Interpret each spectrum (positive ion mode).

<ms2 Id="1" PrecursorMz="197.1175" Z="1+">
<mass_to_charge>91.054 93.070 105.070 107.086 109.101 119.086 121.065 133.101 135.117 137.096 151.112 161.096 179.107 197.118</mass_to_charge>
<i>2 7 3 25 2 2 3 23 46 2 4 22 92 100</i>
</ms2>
Level 2: Loliolide | C11H16O3 | [M+H]+ | C1(=O)C=C2C(C)(C)CC(O)CC2(C)O1. Compound class: Benzofurans. Retention 0.5 min. Collision energy 30.
Peaks: 197.118 = C11H17O3+ precursor; 179.107 = C11H15O2+; 161.096 = C11H13O+; 151.112 = C10H15O+; 137.096 = C9H13O+; 135.117 = C10H15+; 133.101 = C10H13+; 121.065 = C8H9O+; 119.086 = C9H11+; 109.101 = C8H13+; 107.086 = C8H11+; 105.070 = C8H9+; 93.070 = C7H9+; 91.054 = C7H7+

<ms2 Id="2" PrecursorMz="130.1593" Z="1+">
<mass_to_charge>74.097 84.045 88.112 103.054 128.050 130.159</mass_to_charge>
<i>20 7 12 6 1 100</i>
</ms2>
Composition C8H20N+; not identified further. Class: Organonitrogen compounds. May be an in-source fragment. Retention 0.4 min. Collision energy 30.
Peaks: 130.159 = C8H20N+ precursor; 88.112 = C5H14N+; 74.097 = C4H12N+

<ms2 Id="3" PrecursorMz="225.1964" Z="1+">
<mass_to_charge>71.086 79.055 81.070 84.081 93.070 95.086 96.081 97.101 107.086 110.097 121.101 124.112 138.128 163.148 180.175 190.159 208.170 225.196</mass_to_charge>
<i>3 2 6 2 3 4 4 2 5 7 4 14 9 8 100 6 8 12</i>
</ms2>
Ion C13H25N2O+, likely [M+H]+ of C13H24N2O; structure open. Retention 0.5 min. Collision energy 30.
Peaks: 225.196 = C13H25N2O+ precursor; 208.170 = C13H22NO+; 190.159 = C13H20N+; 180.175 = C12H22N+; 163.148 = C12H19+; 138.128 = C9H16N+; 124.112 = C8H14N+; 110.097 = C7H12N+; 107.086 = C8H11+; 96.081 = C6H10N+; 95.086 = C7H11+; 81.070 = C6H9+

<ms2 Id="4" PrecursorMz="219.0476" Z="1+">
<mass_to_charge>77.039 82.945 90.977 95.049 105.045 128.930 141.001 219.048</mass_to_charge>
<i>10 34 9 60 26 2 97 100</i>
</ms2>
Ion C12H11O2S+, likely [M+H]+ of C12H10O2S; structure open. Class: Benzene and substituted derivatives. Retention 0.2 min. Collision energy 30.
Peaks: 219.048 = C12H11O2S+ precursor; 141.001 = C6H5O2S+; 95.049 = C6H7O+; 77.039 = C6H5+
Possible structures for C12H10O2S [M+H]+ (probability): Diphenylsulfone, O=S(=O)(c1ccccc1)c1ccccc1 (44%); other (56%)

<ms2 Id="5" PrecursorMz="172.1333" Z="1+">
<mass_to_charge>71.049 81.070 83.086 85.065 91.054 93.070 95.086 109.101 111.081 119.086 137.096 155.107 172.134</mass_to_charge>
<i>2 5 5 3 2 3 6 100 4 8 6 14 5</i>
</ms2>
Ion C9H18NO2+, likely [M+NH4]+ of C9H14O2; structure open. Retention 0.5 min. Collision energy 30.
Peaks: 172.134 = C9H18NO2+ precursor; 155.107 = C9H15O2+; 137.096 = C9H13O+; 119.086 = C9H11+; 111.081 = C7H11O+; 109.101 = C8H13+; 95.086 = C7H11+; 83.086 = C6H11+; 81.070 = C6H9+

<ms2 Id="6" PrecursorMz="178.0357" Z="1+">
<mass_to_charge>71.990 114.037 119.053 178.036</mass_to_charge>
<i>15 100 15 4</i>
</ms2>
Composition C6H12NOS2+; not identified further. Class: Sulfoxides. May be an in-source fragment. Retention 0.4 min. Collision energy 30.
Peaks: 178.036 = C6H12NOS2+ precursor; 119.053 = C5H11OS+; 114.037 = C5H8NS+; 71.990 = C2H2NS+

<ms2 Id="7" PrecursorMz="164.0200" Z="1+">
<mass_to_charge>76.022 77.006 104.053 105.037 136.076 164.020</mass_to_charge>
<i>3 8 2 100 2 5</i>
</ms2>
Composition C5H10NOS2+; not identified further. Class: Sulfoxides. Retention 0.5 min. Collision energy 30.
Peaks: 164.020 = C5H10NOS2+ precursor; 105.037 = C4H9OS+; 77.006 = C2H5OS+

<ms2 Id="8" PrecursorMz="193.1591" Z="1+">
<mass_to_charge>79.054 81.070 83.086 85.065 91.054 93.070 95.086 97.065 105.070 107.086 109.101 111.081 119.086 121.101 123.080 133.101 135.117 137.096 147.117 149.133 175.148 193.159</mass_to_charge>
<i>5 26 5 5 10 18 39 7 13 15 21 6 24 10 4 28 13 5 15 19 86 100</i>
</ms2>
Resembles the [M+H-2H2O]+ spectrum of 12-Hydroxy lauric acid (O=C(O)CCCCCCCCCCCO, m/z 181.1587); the precursor differs by +C. That gives C13H21O+. The scaffold is a hypothesis. Retention 0.6 min. Collision energy 30.
Peaks: 193.159 = C13H21O+ precursor; 175.148 = C13H19+; 149.133 = C11H17+; 147.117 = C11H15+; 137.096 = C9H13O+; 135.117 = C10H15+; 133.101 = C10H13+; 123.080 = C8H11O+; 119.086 = C9H11+; 111.081 = C7H11O+; 109.101 = C8H13+; 107.086 = C8H11+; 105.070 = C8H9+; 97.065 = C6H9O+; 95.086 = C7H11+; 93.070 = C7H9+; 91.054 = C7H7+; 85.065 = C5H9O+; 83.086 = C6H11+; 81.070 = C6H9+; 79.054 = C6H7+

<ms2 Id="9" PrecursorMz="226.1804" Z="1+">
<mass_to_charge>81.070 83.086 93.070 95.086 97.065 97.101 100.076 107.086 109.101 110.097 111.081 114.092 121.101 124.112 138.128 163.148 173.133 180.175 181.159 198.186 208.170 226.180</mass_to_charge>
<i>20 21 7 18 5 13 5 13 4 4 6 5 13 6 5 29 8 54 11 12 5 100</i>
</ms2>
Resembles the [M+H-H2O]+ spectrum of Brassylic acid (O=C(O)CCCCCCCCCCCC(=O)O, m/z 227.1642); the precursor differs by +HN -O. Ion formula C13H24NO2+. Probably O replaced by NH (such as acid to amide); the site is not known. The formula is firmer than the structure. Retention 0.5 min. Collision energy 30.
Peaks: 226.180 = C13H24NO2+ precursor; 208.170 = C13H22NO+; 181.159 = C12H21O+; 180.175 = C12H22N+; 173.133 = C13H17+; 163.148 = C12H19+; 138.128 = C9H16N+; 124.112 = C8H14N+; 114.092 = C6H12NO+; 111.081 = C7H11O+; 110.097 = C7H12N+; 109.101 = C8H13+; 107.086 = C8H11+; 100.076 = C5H10NO+; 97.101 = C7H13+; 97.065 = C6H9O+; 95.086 = C7H11+; 93.070 = C7H9+; 83.086 = C6H11+; 81.070 = C6H9+

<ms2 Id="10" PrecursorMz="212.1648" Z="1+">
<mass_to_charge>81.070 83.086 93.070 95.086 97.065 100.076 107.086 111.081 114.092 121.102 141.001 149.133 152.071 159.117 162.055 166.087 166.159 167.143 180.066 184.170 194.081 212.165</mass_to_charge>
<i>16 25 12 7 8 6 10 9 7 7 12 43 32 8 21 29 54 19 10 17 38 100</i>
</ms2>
Composition C12H22NO2+; not identified further. Retention 0.5 min. Collision energy 30.
Peaks: 212.165 = C12H22NO2+ precursor; 184.170 = C11H22NO+; 167.143 = C11H19O+; 166.159 = C11H20N+; 159.117 = C12H15+; 149.133 = C11H17+; 114.092 = C6H12NO+; 111.081 = C7H11O+; 107.086 = C8H11+; 100.076 = C5H10NO+; 97.065 = C6H9O+; 95.086 = C7H11+; 93.070 = C7H9+; 83.086 = C6H11+; 81.070 = C6H9+

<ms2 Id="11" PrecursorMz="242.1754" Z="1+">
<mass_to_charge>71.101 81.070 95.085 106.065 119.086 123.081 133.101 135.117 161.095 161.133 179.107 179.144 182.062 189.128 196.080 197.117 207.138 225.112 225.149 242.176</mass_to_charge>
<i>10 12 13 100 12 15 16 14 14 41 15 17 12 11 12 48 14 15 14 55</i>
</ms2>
Composition C13H24NO3+; not identified further. Retention 0.5 min. Collision energy 30.
Peaks: 242.176 = C13H24NO3+ precursor; 225.149 = C13H21O3+; 207.138 = C13H19O2+; 197.117 = C11H17O3+; 189.128 = C13H17O+; 179.144 = C12H19O+; 179.107 = C11H15O2+; 161.133 = C12H17+; 135.117 = C10H15+; 133.101 = C10H13+; 123.081 = C8H11O+; 119.086 = C9H11+; 106.065 = C7H8N+; 95.085 = C7H11+; 81.070 = C6H9+

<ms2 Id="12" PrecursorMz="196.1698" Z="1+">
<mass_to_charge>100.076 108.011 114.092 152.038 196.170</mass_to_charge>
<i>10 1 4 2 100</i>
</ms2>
Composition C12H22NO+; not identified further. Retention 0.4 min. Collision energy 30.
Peaks: 196.170 = C12H22NO+ precursor; 114.092 = C6H12NO+; 100.076 = C5H10NO+

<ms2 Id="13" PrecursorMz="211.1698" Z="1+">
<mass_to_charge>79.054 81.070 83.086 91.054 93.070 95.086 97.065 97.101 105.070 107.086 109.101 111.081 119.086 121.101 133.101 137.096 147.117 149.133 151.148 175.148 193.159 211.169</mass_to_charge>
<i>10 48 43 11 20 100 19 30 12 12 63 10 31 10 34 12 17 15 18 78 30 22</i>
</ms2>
Composition C13H23O2+; not identified further. Retention 0.6 min. Collision energy 30.
Peaks: 211.169 = C13H23O2+ precursor; 193.159 = C13H21O+; 175.148 = C13H19+; 151.148 = C11H19+; 149.133 = C11H17+; 147.117 = C11H15+; 137.096 = C9H13O+; 133.101 = C10H13+; 111.081 = C7H11O+; 109.101 = C8H13+; 107.086 = C8H11+; 105.070 = C8H9+; 97.101 = C7H13+; 97.065 = C6H9O+; 95.086 = C7H11+; 93.070 = C7H9+; 91.054 = C7H7+; 83.086 = C6H11+; 81.070 = C6H9+; 79.054 = C6H7+

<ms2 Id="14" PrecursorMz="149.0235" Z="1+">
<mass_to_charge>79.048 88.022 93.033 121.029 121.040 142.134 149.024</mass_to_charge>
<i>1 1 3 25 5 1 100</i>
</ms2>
Composition C8H5O3+; not identified further. Retention 0.0 min. Collision energy 30.
Peaks: 149.024 = C8H5O3+ precursor; 121.029 = C7H5O2+; 93.033 = C6H5O+

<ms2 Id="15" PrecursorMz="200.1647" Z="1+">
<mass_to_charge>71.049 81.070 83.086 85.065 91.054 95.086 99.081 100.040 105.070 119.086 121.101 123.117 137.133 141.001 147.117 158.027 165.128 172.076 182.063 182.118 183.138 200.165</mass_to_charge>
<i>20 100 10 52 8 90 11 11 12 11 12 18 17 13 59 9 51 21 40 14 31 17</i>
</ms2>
Composition C11H22NO2+; not identified further. Retention 0.5 min. Collision energy 30.
Peaks: 200.165 = C11H22NO2+ precursor; 183.138 = C11H19O2+; 165.128 = C11H17O+; 147.117 = C11H15+; 137.133 = C10H17+; 123.117 = C9H15+; 119.086 = C9H11+; 105.070 = C8H9+; 100.040 = C4H6NO2+; 99.081 = C6H11O+; 95.086 = C7H11+; 91.054 = C7H7+; 85.065 = C5H9O+; 83.086 = C6H11+; 81.070 = C6H9+; 71.049 = C4H7O+

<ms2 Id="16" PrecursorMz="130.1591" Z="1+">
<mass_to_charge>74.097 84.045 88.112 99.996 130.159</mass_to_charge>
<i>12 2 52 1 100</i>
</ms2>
Composition C8H20N+; not identified further. Class: Organonitrogen compounds. Retention 0.0 min. Collision energy 30.
Peaks: 130.159 = C8H20N+ precursor; 88.112 = C5H14N+; 74.097 = C4H12N+

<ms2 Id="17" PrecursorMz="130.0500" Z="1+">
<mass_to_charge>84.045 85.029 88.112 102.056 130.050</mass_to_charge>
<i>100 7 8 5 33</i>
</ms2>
Composition C5H8NO3+; not identified further. Class: Carboxylic acids and derivatives. Retention 0.4 min. Collision energy 30.
Peaks: 130.050 = C5H8NO3+ precursor; 102.056 = C4H8NO2+; 85.029 = C4H5O2+; 84.045 = C4H6NO+

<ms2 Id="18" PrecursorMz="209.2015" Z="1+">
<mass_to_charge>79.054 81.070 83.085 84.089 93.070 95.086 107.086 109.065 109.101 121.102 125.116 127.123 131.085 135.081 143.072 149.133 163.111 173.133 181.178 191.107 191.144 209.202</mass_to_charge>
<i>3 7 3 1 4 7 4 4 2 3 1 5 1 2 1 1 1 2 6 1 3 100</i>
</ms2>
Composition C13H25N2+; not identified further. Retention 0.5 min. Collision energy 30.
Peaks: 209.202 = C13H25N2+ precursor; 149.133 = C11H17+; 127.123 = C7H15N2+; 109.101 = C8H13+; 107.086 = C8H11+; 95.086 = C7H11+; 93.070 = C7H9+; 83.085 = C6H11+; 81.070 = C6H9+; 79.054 = C6H7+

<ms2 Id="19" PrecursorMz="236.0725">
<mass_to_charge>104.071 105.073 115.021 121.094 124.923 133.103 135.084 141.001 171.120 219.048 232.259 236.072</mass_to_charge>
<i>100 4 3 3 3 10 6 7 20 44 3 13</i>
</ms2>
No confident match or formula. Retention 0.3 min. Collision energy 30.

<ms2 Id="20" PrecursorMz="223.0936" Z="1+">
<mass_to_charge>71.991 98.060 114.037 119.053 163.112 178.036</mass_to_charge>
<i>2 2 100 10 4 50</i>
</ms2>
Ion C8H19N2OS2+, likely [M+H]+ of C8H18N2OS2; structure open. Retention 0.5 min. Collision energy 30.
Peaks: 178.036 = C6H12NOS2+; 119.053 = C5H11OS+; 114.037 = C5H8NS+
Possible structures for C8H18N2OS2 [M+H]+ (probability): CN(C)C(=S)NCCCC[S+](C)[O-] (in silico) (20%); other (80%)

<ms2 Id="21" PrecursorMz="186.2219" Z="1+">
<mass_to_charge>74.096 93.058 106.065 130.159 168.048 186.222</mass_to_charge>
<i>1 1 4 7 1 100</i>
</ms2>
Composition C12H28N+; not identified further. Class: Organonitrogen compounds. Retention 0.5 min. Collision energy 30.
Peaks: 186.222 = C12H28N+ precursor; 130.159 = C8H20N+; 74.096 = C4H12N+

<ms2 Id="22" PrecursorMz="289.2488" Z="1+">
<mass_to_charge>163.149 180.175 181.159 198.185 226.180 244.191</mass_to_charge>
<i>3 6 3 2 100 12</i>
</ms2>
Ion formula probably C15H33N2O3+. Retention 0.5 min. Collision energy 30.
Peaks: 244.191 = C13H26NO3+; 226.180 = C13H24NO2+; 180.175 = C12H22N+

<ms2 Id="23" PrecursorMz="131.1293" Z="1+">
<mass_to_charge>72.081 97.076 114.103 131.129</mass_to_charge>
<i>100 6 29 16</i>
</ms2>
[M+H]+ of C5H14N4: Agmatine, N=C(N)NCCCCN. Class: Organonitrogen compounds. Retention 0.4 min. Collision energy 30.
Peaks: 131.129 = C5H15N4+ precursor; 114.103 = C5H12N3+; 72.081 = C4H10N+ (*CCCCN)
Possible structures for C5H14N4 [M+H]+ (probability): Agmatine, N=C(N)NCCCCN (93%); other (7%)

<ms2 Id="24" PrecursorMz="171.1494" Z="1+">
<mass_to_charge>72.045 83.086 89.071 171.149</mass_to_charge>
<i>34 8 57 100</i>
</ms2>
Ion C9H19N2O+, likely [M+H]+ of C9H18N2O; structure open. Retention 0.5 min. Collision energy 30.
Peaks: 171.149 = C9H19N2O+ precursor; 89.071 = C3H9N2O+; 83.086 = C6H11+; 72.045 = C3H6NO+
Possible structures for C9H18N2O [M+H]+ (probability): 3-Cyclohexyl-1,1-dimethylurea, CN(C)C(=O)NC1CCCCC1 (28%); other (72%)

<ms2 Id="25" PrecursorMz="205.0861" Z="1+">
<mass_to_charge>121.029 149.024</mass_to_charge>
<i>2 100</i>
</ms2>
Composition C12H13O3+; not identified further. May be an in-source fragment. Retention 0.3 min. Collision energy 30.
Peaks: 149.024 = C8H5O3+

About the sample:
Source: Arabidopsis thaliana
Instrument: Thermo Q Exactive HF hybrid Orbitrap
Sample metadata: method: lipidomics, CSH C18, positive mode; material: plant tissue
Title: Arabidopsis Nit1 knockout metabolomics
